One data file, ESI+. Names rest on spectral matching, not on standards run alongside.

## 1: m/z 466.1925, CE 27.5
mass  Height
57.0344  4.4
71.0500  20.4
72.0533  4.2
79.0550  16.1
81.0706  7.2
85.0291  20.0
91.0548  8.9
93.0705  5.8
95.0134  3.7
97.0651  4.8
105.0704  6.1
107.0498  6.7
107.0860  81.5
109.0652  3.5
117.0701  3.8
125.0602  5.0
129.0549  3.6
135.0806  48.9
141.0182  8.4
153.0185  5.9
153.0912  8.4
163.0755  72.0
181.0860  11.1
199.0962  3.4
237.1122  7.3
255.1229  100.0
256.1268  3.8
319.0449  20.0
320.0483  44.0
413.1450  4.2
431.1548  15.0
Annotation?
C19H32NO12+; most likely C19H28O12 as [M+NH4]+. No structure assigned. (p = 0.99).
Peaks:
  431.1548: C19H27O11+ (loss of H2O + NH3)
  413.1450: C19H25O10+ (loss of 2 H2O + NH3)
  255.1229: C13H19O5+
  237.1122: C13H17O4+
  181.0860: C10H13O3+
  163.0755: C10H11O2+
  153.0912: C9H13O2+
  153.0185: C7H5O4+
  141.0182: C6H5O4+
  135.0806: C9H11O+
  125.0602: C7H9O2+
  107.0860: C8H11+
  107.0498: C7H7O+
  105.0704: C8H9+
  97.0651: C6H9O+
  93.0705: C7H9+
  91.0548: C7H7+
  85.0291: C4H5O2+
  81.0706: C6H9+
  79.0550: C6H7+
  71.0500: C4H7O+
  57.0344: C3H5O+

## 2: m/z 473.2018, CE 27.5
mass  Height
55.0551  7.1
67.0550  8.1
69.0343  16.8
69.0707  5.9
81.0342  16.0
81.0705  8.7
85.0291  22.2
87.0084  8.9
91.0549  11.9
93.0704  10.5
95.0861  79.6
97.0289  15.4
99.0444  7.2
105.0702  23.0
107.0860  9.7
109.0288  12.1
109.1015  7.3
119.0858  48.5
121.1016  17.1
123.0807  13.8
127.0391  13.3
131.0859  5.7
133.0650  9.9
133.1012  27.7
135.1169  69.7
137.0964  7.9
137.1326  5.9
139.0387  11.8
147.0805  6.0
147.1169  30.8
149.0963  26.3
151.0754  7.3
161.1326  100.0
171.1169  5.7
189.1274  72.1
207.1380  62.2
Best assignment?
C22H33O11+; most likely C22H32O11 as [M+H]+. No structure assigned. (p = 0.96).
Peaks:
  207.1380: C13H19O2+
  189.1274: C13H17O+
  171.1169: C13H15+
  161.1326: C12H17+
  151.0754: C9H11O2+
  149.0963: C10H13O+
  147.1169: C11H15+
  147.0805: C10H11O+
  139.0387: C7H7O3+
  137.1326: C10H17+
  137.0964: C9H13O+
  135.1169: C10H15+
  133.1012: C10H13+
  133.0650: C9H9O+
  131.0859: C10H11+
  127.0391: C6H7O3+
  123.0807: C8H11O+
  121.1016: C9H13+
  119.0858: C9H11+
  109.1015: C8H13+
  109.0288: C6H5O2+
  107.0860: C8H11+
  105.0702: C8H9+
  99.0444: C5H7O2+
  97.0289: C5H5O2+
  95.0861: C7H11+
  93.0704: C7H9+
  91.0549: C7H7+
  87.0084: C3H3O3+
  85.0291: C4H5O2+
  81.0705: C6H9+
  81.0342: C5H5O+
  69.0707: C5H9+
  69.0343: C4H5O+
  67.0550: C5H7+
  55.0551: C4H7+

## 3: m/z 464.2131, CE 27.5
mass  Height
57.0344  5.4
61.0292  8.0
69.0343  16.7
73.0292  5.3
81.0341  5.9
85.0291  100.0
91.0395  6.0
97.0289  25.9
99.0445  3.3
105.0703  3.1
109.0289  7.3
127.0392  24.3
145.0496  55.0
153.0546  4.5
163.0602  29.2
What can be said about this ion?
C20H34NO11+; most likely C20H30O11 as [M+NH4]+. No structure assigned. Class: Organooxygen compounds. (p = 0.99).
Possible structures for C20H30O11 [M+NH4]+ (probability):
  OCC1OC(OCC2OC(OCCc3ccccc3)C(O)C(O)C2O)C(O)C(O)C1O 0.13
  Phenethyl sophoroside, OCC1OC(OC2C(OCCc3ccccc3)OC(CO)C(O)C2O)C(O)C(O)C1O 0.07
  other 0.80
Peaks:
  163.0602: C6H11O5+
  153.0546: C8H9O3+
  145.0496: C6H9O4+
  127.0392: C6H7O3+
  109.0289: C6H5O2+
  97.0289: C5H5O2+
  91.0395: C3H7O3+
  85.0291: C4H5O2+
  81.0341: C5H5O+
  73.0292: C3H5O2+
  69.0343: C4H5O+
  61.0292: C2H5O2+
  57.0344: C3H5O+

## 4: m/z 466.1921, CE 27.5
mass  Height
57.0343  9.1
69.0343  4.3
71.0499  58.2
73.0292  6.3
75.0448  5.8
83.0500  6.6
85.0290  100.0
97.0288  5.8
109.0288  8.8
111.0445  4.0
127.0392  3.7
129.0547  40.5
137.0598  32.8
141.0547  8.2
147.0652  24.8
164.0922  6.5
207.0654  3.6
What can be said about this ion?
C19H32NO12+; most likely C19H28O12 as [M+NH4]+. No structure assigned. (p = 0.99).
Possible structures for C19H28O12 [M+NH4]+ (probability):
  COc1cc(O)ccc1OC1OC(COC2OC(C)C(O)C(O)C2O)C(O)C(O)C1O 0.07
  COc1cc(OC2OC(COC3OC(C)C(O)C(O)C3O)C(O)C(O)C2O)ccc1O 0.04
  other 0.89
Peaks:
  164.0922: C6H14NO4+
  147.0652: C6H11O4+
  141.0547: C7H9O3+
  137.0598: C8H9O2+
  129.0547: C6H9O3+
  111.0445: C6H7O2+
  109.0288: C6H5O2+
  97.0288: C5H5O2+
  85.0290: C4H5O2+
  83.0500: C5H7O+
  75.0448: C3H7O2+
  73.0292: C3H5O2+
  71.0499: C4H7O+
  69.0343: C4H5O+
  57.0343: C3H5O+

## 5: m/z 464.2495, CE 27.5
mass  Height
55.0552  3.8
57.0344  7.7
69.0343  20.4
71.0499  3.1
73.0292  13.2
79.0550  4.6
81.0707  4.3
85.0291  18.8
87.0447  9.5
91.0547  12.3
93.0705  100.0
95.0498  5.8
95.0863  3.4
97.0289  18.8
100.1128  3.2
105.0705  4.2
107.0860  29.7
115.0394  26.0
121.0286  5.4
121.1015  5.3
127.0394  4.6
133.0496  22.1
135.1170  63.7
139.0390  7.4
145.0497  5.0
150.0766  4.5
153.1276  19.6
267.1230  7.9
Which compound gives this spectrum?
[M+NH4]+ of C21H34O10; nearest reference CC1(C)C2CC=C(COC3OC(COC4OCC(O)(CO)C4O)C(O)C(O)C3O)C1C2, or a close isomer. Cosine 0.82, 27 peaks.
Peaks:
  150.0766: C5H12NO4+
  145.0497: C6H9O4+
  135.1170: C10H15+
  133.0496: C5H9O4+
  127.0394: C6H7O3+
  115.0394: C5H7O3+
  107.0860: C8H11+
  105.0705: C8H9+
  97.0289: C5H5O2+
  95.0863: C7H11+
  95.0498: C6H7O+
  93.0705: C7H9+
  91.0547: C7H7+
  87.0447: C4H7O2+
  85.0291: C4H5O2+
  81.0707: C6H9+
  79.0550: C6H7+
  73.0292: C3H5O2+
  69.0343: C4H5O+
  57.0344: C3H5O+

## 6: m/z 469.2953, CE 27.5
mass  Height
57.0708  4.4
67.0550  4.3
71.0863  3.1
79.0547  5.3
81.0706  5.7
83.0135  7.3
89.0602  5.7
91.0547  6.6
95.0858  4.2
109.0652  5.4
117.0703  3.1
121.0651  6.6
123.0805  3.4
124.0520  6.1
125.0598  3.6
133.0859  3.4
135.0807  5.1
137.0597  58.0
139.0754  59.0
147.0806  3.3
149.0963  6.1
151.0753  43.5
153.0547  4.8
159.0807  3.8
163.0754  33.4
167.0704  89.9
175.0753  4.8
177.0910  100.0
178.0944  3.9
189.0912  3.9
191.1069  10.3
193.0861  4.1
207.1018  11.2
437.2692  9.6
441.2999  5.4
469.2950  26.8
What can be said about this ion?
Tentative composition C29H41O5+. (p = 0.89).
Peaks:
  469.2950: C29H41O5+ precursor
  441.2999: C28H41O4+ (loss of CO)
  437.2692: C28H37O4+ (loss of CH4O)
  207.1018: C12H15O3+
  193.0861: C11H13O3+
  191.1069: C12H15O2+
  177.0910: C11H13O2+
  175.0753: C11H11O2+
  167.0704: C9H11O3+
  163.0754: C10H11O2+
  153.0547: C8H9O3+
  151.0753: C9H11O2+
  149.0963: C10H13O+
  139.0754: C8H11O2+
  137.0597: C8H9O2+
  135.0807: C9H11O+
  121.0651: C8H9O+
  109.0652: C7H9O+
  95.0858: C7H11+
  91.0547: C7H7+
  83.0135: C4H3O2+
  81.0706: C6H9+
  79.0547: C6H7+
  67.0550: C5H7+
  57.0708: C4H9+

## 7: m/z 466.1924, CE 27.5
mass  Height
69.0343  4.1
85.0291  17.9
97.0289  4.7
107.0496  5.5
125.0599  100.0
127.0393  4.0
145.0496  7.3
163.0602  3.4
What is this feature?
C19H32NO12+; most likely C19H28O12 as [M+NH4]+. No structure assigned. Class: Organooxygen compounds. (p = 0.96).
Peaks:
  145.0496: C6H9O4+
  127.0393: C6H7O3+
  125.0599: C7H9O2+
  107.0496: C7H7O+
  97.0289: C5H5O2+
  85.0291: C4H5O2+
  69.0343: C4H5O+

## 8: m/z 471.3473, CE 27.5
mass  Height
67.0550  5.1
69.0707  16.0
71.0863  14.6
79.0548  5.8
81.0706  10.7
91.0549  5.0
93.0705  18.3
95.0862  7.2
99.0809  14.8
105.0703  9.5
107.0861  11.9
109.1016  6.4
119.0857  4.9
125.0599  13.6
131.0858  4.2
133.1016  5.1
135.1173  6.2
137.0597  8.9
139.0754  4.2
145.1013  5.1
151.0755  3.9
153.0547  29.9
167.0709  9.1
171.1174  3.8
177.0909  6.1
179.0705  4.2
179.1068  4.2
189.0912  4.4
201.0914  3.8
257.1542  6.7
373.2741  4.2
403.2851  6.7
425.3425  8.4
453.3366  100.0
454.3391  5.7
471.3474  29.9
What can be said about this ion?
Composition C30H47O4+; not identified further. (p = 0.99).
Peaks:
  471.3474: C30H47O4+ precursor
  453.3366: C30H45O3+ (loss of H2O)
  425.3425: C29H45O2+ (loss of CH2O2)
  403.2851: C25H39O4+ (loss of C5H8)
  373.2741: C24H37O3+ (loss of C6H10O)
  257.1542: C17H21O2+
  189.0912: C12H13O2+
  179.1068: C11H15O2+
  179.0705: C10H11O3+
  177.0909: C11H13O2+
  167.0709: C9H11O3+
  153.0547: C8H9O3+
  145.1013: C11H13+
  139.0754: C8H11O2+
  137.0597: C8H9O2+
  135.1173: C10H15+
  133.1016: C10H13+
  131.0858: C10H11+
  125.0599: C7H9O2+
  119.0857: C9H11+
  109.1016: C8H13+
  107.0861: C8H11+
  105.0703: C8H9+
  99.0809: C6H11O+
  95.0862: C7H11+
  93.0705: C7H9+
  91.0549: C7H7+
  81.0706: C6H9+
  79.0548: C6H7+
  71.0863: C5H11+
  69.0707: C5H9+
  67.0550: C5H7+

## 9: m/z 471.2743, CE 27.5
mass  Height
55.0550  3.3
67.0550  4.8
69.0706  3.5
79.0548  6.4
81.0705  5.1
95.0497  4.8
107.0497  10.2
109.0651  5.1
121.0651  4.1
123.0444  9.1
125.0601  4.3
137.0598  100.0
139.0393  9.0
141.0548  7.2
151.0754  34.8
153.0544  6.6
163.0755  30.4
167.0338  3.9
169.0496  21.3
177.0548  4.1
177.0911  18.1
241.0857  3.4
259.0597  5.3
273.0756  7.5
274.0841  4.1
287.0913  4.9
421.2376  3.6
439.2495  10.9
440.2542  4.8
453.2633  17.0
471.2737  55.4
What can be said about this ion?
Composition C28H39O6+; not identified further. (p = 0.99).
Peaks:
  471.2737: C28H39O6+ precursor
  453.2633: C28H37O5+ (loss of H2O)
  439.2495: C27H35O5+ (loss of CH4O)
  287.0913: C16H15O5+ (loss of C12H24O)
  273.0756: C15H13O5+ (loss of C13H26O)
  259.0597: C14H11O5+
  177.0911: C11H13O2+
  177.0548: C10H9O3+
  169.0496: C8H9O4+
  163.0755: C10H11O2+
  153.0544: C8H9O3+
  151.0754: C9H11O2+
  141.0548: C7H9O3+
  139.0393: C7H7O3+
  137.0598: C8H9O2+
  125.0601: C7H9O2+
  123.0444: C7H7O2+
  121.0651: C8H9O+
  109.0651: C7H9O+
  107.0497: C7H7O+
  95.0497: C6H7O+
  81.0705: C6H9+
  79.0548: C6H7+
  67.0550: C5H7+

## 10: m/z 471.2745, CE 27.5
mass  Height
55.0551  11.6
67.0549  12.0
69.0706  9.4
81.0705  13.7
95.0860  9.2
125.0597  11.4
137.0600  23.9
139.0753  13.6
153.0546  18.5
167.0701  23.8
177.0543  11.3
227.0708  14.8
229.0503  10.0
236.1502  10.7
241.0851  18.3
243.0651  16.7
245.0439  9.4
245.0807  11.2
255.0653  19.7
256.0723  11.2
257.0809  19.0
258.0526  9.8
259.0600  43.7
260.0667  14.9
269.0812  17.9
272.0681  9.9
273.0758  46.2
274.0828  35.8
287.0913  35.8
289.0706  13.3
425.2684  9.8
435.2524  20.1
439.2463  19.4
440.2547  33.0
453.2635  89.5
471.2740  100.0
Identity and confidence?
Composition C28H39O6+; not identified further. (p = 1.00).
Peaks:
  471.2740: C28H39O6+ precursor
  453.2635: C28H37O5+ (loss of H2O)
  440.2547: C27H36O5+•
  435.2524: C28H35O4+ (loss of 2 H2O)
  425.2684: C27H37O4+ (loss of CH2O2)
  289.0706: C15H13O6+ (loss of C13H26)
  287.0913: C16H15O5+ (loss of C12H24O)
  274.0828: C15H14O5+•
  273.0758: C15H13O5+ (loss of C13H26O)
  272.0681: C15H12O5+•
  269.0812: C16H13O4+
  259.0600: C14H11O5+
  258.0526: C14H10O5+•
  257.0809: C15H13O4+
  256.0723: C15H12O4+•
  255.0653: C15H11O4+
  245.0807: C14H13O4+
  245.0439: C13H9O5+
  243.0651: C14H11O4+
  241.0851: C15H13O3+
  229.0503: C13H9O4+
  227.0708: C14H11O3+
  177.0543: C10H9O3+
  167.0701: C9H11O3+
  153.0546: C8H9O3+
  139.0753: C8H11O2+
  137.0600: C8H9O2+
  125.0597: C7H9O2+
  95.0860: C7H11+
  81.0705: C6H9+
  69.0706: C5H9+
  67.0549: C5H7+
  55.0551: C4H7+

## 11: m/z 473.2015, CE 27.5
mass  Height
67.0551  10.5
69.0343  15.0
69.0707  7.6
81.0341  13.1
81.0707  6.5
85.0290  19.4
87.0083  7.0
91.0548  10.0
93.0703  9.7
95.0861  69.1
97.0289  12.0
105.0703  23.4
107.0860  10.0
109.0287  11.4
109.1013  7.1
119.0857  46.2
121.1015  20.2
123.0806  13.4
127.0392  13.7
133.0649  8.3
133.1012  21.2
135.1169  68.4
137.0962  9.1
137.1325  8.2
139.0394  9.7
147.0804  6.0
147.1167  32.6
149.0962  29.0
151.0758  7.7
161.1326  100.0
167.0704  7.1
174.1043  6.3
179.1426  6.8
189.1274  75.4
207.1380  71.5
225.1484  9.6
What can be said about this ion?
C22H33O11+; most likely C22H32O11 as [M+H]+. No structure assigned. (p = 0.96).
Peaks:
  225.1484: C13H21O3+
  207.1380: C13H19O2+
  189.1274: C13H17O+
  179.1426: C12H19O+
  167.0704: C9H11O3+
  161.1326: C12H17+
  151.0758: C9H11O2+
  149.0962: C10H13O+
  147.1167: C11H15+
  147.0804: C10H11O+
  139.0394: C7H7O3+
  137.1325: C10H17+
  137.0962: C9H13O+
  135.1169: C10H15+
  133.1012: C10H13+
  133.0649: C9H9O+
  127.0392: C6H7O3+
  123.0806: C8H11O+
  121.1015: C9H13+
  119.0857: C9H11+
  109.1013: C8H13+
  109.0287: C6H5O2+
  107.0860: C8H11+
  105.0703: C8H9+
  97.0289: C5H5O2+
  95.0861: C7H11+
  93.0703: C7H9+
  91.0548: C7H7+
  87.0083: C3H3O3+
  85.0290: C4H5O2+
  81.0707: C6H9+
  81.0341: C5H5O+
  69.0707: C5H9+
  69.0343: C4H5O+
  67.0551: C5H7+

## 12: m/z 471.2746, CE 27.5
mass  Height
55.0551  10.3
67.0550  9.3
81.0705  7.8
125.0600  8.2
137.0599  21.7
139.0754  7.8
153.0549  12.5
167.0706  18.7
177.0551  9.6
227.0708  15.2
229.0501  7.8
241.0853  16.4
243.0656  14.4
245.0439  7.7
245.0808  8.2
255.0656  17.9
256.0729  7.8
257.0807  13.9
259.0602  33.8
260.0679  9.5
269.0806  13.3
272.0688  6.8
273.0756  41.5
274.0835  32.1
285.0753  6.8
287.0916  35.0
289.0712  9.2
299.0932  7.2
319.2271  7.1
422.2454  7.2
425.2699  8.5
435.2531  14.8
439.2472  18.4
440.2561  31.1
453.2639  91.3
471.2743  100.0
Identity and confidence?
Composition C28H39O6+; not identified further. (p = 1.00).
Peaks:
  471.2743: C28H39O6+ precursor
  453.2639: C28H37O5+ (loss of H2O)
  440.2561: C27H36O5+•
  439.2472: C27H35O5+ (loss of CH4O)
  435.2531: C28H35O4+ (loss of 2 H2O)
  425.2699: C27H37O4+ (loss of CH2O2)
  319.2271: C20H31O3+ (loss of C8H8O3)
  289.0712: C15H13O6+ (loss of C13H26)
  287.0916: C16H15O5+ (loss of C12H24O)
  285.0753: C16H13O5+ (loss of C12H26O)
  274.0835: C15H14O5+•
  273.0756: C15H13O5+ (loss of C13H26O)
  269.0806: C16H13O4+
  260.0679: C14H12O5+•
  259.0602: C14H11O5+
  257.0807: C15H13O4+
  255.0656: C15H11O4+
  245.0808: C14H13O4+
  245.0439: C13H9O5+
  243.0656: C14H11O4+
  241.0853: C15H13O3+
  229.0501: C13H9O4+
  227.0708: C14H11O3+
  177.0551: C10H9O3+
  167.0706: C9H11O3+
  153.0549: C8H9O3+
  139.0754: C8H11O2+
  137.0599: C8H9O2+
  125.0600: C7H9O2+
  81.0705: C6H9+
  67.0550: C5H7+
  55.0551: C4H7+

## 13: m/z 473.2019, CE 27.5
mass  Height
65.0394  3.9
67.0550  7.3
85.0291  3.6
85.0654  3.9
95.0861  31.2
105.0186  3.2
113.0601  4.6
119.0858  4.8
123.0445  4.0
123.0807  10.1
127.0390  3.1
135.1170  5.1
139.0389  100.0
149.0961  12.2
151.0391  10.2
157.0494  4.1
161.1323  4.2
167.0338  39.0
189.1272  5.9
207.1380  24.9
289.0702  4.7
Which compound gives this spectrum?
Tentative composition C22H33O11+. (p = 0.82).
Peaks:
  207.1380: C13H19O2+
  189.1272: C13H17O+
  167.0338: C8H7O4+
  161.1323: C12H17+
  157.0494: C7H9O4+
  151.0391: C8H7O3+
  149.0961: C10H13O+
  139.0389: C7H7O3+
  135.1170: C10H15+
  123.0807: C8H11O+
  123.0445: C7H7O2+
  119.0858: C9H11+
  113.0601: C6H9O2+
  95.0861: C7H11+
  67.0550: C5H7+

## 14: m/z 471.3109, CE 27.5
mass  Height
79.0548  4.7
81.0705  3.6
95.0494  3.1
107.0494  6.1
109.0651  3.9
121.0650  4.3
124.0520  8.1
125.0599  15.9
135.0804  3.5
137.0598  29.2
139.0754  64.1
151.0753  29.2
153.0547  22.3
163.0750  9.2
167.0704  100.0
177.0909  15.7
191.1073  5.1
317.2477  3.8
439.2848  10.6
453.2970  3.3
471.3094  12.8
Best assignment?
Composition C29H43O5+; not identified further. (p = 0.99).
Peaks:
  471.3094: C29H43O5+ precursor
  439.2848: C28H39O4+ (loss of CH4O)
  191.1073: C12H15O2+
  177.0909: C11H13O2+
  167.0704: C9H11O3+
  163.0750: C10H11O2+
  153.0547: C8H9O3+
  151.0753: C9H11O2+
  139.0754: C8H11O2+
  137.0598: C8H9O2+
  125.0599: C7H9O2+
  121.0650: C8H9O+
  107.0494: C7H7O+
  79.0548: C6H7+

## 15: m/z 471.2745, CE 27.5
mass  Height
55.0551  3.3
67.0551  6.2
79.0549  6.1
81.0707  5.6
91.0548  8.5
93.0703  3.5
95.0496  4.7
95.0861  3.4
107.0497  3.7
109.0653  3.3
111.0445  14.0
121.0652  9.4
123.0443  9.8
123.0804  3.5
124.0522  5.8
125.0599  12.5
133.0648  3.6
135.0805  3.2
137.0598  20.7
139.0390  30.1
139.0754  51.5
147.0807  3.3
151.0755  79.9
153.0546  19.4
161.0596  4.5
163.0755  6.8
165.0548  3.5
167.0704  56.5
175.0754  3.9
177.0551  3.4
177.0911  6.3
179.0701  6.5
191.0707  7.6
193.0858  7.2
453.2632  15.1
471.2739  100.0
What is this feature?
Composition C28H39O6+; not identified further. (p = 1.00).
Peaks:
  471.2739: C28H39O6+ precursor
  453.2632: C28H37O5+ (loss of H2O)
  193.0858: C11H13O3+
  191.0707: C11H11O3+
  179.0701: C10H11O3+
  177.0911: C11H13O2+
  177.0551: C10H9O3+
  175.0754: C11H11O2+
  167.0704: C9H11O3+
  165.0548: C9H9O3+
  163.0755: C10H11O2+
  161.0596: C10H9O2+
  153.0546: C8H9O3+
  151.0755: C9H11O2+
  147.0807: C10H11O+
  139.0754: C8H11O2+
  139.0390: C7H7O3+
  137.0598: C8H9O2+
  135.0805: C9H11O+
  133.0648: C9H9O+
  125.0599: C7H9O2+
  123.0804: C8H11O+
  123.0443: C7H7O2+
  121.0652: C8H9O+
  111.0445: C6H7O2+
  109.0653: C7H9O+
  107.0497: C7H7O+
  95.0861: C7H11+
  95.0496: C6H7O+
  93.0703: C7H9+
  91.0548: C7H7+
  81.0707: C6H9+
  79.0549: C6H7+
  67.0551: C5H7+
  55.0551: C4H7+

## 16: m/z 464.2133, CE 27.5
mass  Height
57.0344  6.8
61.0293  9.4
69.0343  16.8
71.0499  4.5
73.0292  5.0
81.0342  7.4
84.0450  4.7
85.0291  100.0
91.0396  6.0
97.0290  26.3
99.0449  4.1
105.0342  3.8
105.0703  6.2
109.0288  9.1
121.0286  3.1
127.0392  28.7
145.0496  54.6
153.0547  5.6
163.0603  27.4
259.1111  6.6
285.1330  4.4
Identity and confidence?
C20H34NO11+; most likely C20H30O11 as [M+NH4]+. No structure assigned. Class: Organooxygen compounds. (p = 0.97).
Possible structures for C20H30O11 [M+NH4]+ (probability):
  OCC1OC(OCC2OC(OCCc3ccccc3)C(O)C(O)C2O)C(O)C(O)C1O 0.13
  Phenethyl sophoroside, OCC1OC(OC2C(OCCc3ccccc3)OC(CO)C(O)C2O)C(O)C(O)C1O 0.07
  other 0.80
Peaks:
  285.1330: C14H21O6+ (loss of C6H13NO5)
  163.0603: C6H11O5+
  153.0547: C8H9O3+
  145.0496: C6H9O4+
  127.0392: C6H7O3+
  109.0288: C6H5O2+
  105.0703: C8H9+
  99.0449: C5H7O2+
  97.0290: C5H5O2+
  91.0396: C3H7O3+
  85.0291: C4H5O2+
  81.0342: C5H5O+
  73.0292: C3H5O2+
  71.0499: C4H7O+
  69.0343: C4H5O+
  61.0293: C2H5O2+
  57.0344: C3H5O+

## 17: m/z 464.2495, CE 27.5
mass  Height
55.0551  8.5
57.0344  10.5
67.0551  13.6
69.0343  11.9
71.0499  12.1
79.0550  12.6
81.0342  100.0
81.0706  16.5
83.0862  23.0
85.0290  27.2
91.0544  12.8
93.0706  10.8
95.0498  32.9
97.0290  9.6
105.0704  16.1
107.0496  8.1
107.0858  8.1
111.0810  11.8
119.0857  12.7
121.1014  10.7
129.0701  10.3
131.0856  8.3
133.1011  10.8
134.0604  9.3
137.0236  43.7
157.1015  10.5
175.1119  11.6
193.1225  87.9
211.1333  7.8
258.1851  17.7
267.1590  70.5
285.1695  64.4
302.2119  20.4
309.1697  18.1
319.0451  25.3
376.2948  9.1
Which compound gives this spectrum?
Composition C21H38NO10+; not identified further. (p = 0.99).
Peaks:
  302.2119: C19H28NO2+ (loss of C2H10O8)
  285.1695: C15H25O5+ (loss of C6H13NO5)
  267.1590: C15H23O4+ (loss of C6H15NO6)
  211.1333: C12H19O3+
  193.1225: C12H17O2+
  175.1119: C12H15O+
  157.1015: C12H13+
  137.0236: C7H5O3+
  133.1011: C10H13+
  131.0856: C10H11+
  129.0701: C10H9+
  121.1014: C9H13+
  119.0857: C9H11+
  111.0810: C7H11O+
  107.0858: C8H11+
  107.0496: C7H7O+
  105.0704: C8H9+
  97.0290: C5H5O2+
  95.0498: C6H7O+
  93.0706: C7H9+
  91.0544: C7H7+
  85.0290: C4H5O2+
  83.0862: C6H11+
  81.0706: C6H9+
  81.0342: C5H5O+
  79.0550: C6H7+
  71.0499: C4H7O+
  69.0343: C4H5O+
  67.0551: C5H7+
  57.0344: C3H5O+
  55.0551: C4H7+

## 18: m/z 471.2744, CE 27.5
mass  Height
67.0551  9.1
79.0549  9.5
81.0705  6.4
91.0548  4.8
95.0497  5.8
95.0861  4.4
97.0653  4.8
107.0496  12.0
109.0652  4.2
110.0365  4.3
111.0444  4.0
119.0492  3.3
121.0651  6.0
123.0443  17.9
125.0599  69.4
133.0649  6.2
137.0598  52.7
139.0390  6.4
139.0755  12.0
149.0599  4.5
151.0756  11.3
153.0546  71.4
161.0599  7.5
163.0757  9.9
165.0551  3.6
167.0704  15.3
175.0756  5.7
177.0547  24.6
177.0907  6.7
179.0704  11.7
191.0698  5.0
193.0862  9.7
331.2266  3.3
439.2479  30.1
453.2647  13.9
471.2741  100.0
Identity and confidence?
Composition C28H39O6+; not identified further. (p = 1.00).
Peaks:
  471.2741: C28H39O6+ precursor
  453.2647: C28H37O5+ (loss of H2O)
  439.2479: C27H35O5+ (loss of CH4O)
  331.2266: C21H31O3+ (loss of C7H8O3)
  193.0862: C11H13O3+
  191.0698: C11H11O3+
  179.0704: C10H11O3+
  177.0907: C11H13O2+
  177.0547: C10H9O3+
  175.0756: C11H11O2+
  167.0704: C9H11O3+
  165.0551: C9H9O3+
  163.0757: C10H11O2+
  161.0599: C10H9O2+
  153.0546: C8H9O3+
  151.0756: C9H11O2+
  149.0599: C9H9O2+
  139.0755: C8H11O2+
  139.0390: C7H7O3+
  137.0598: C8H9O2+
  133.0649: C9H9O+
  125.0599: C7H9O2+
  123.0443: C7H7O2+
  121.0651: C8H9O+
  119.0492: C8H7O+
  111.0444: C6H7O2+
  109.0652: C7H9O+
  107.0496: C7H7O+
  97.0653: C6H9O+
  95.0861: C7H11+
  95.0497: C6H7O+
  91.0548: C7H7+
  81.0705: C6H9+
  79.0549: C6H7+
  67.0551: C5H7+

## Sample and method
Species named by the depositors: Ardisia japonica
Instrument: Q Exactive
Title: Reference metabolome of Ardisia japonica, several tissues, redundant spectra removed
